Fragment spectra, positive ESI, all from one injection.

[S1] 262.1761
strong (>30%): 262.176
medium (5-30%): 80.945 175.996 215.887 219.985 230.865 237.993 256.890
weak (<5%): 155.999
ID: Not annotated. RT = 13.6 min

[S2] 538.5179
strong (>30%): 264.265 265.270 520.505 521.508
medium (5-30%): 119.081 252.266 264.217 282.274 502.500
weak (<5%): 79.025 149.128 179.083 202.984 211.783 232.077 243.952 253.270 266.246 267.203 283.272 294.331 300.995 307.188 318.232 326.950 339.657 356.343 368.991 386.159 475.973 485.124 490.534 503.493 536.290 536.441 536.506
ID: Cer 18:1;O2/16:0, C34H67NO3, [M+H]+; ceramide by its class-specific fragments. Double-bond positions are not determined. RT = 13.8 min.
Assigned peaks: 520.505: C34H66NO2+ (loss of H2O); 266.246: C17H32NO+; 264.265: C18H34N+; 252.266: C17H34N+

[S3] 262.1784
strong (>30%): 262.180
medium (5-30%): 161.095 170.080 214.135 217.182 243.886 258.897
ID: No confident match or formula. RT = 12.8 min

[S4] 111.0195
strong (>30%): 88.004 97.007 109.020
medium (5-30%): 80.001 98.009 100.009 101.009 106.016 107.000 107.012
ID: No confident match or formula. RT = 13.0 min

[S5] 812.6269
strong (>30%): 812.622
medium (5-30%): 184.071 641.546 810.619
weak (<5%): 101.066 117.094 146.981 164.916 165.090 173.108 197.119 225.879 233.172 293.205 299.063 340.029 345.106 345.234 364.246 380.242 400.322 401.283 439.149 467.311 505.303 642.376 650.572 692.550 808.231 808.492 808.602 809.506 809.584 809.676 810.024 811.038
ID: No annotation. RT = 13.4 min

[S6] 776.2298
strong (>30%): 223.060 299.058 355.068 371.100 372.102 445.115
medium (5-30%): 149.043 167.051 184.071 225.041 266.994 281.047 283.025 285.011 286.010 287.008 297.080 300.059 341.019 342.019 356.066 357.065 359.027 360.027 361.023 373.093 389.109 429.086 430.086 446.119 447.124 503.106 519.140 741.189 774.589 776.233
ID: Unassigned. RT = 12.8 min

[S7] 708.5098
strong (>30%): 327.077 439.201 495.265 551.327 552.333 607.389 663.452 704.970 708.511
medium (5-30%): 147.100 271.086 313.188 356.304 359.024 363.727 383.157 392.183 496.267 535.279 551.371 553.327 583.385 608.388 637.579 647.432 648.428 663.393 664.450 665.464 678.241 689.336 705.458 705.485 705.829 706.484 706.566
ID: No annotation. RT = 12.8 min

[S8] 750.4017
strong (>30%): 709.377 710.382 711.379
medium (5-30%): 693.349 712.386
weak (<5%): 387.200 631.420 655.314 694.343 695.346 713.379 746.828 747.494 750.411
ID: No confident match or formula. RT = 13.7 min

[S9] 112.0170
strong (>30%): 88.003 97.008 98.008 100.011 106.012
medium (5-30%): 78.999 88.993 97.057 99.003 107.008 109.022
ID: Unassigned. RT = 13.0 min

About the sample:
Species: Mus musculus
Instrument: maXis
This injection: extract: ethanol-water (9:1); treatment: normal chow diet; method: reverse phase C18, ESI positive, maXis Impact HD; strain: C57Bl/6; genotype: wild type; time: 6 months; antibiotics: none; material: feces
Project: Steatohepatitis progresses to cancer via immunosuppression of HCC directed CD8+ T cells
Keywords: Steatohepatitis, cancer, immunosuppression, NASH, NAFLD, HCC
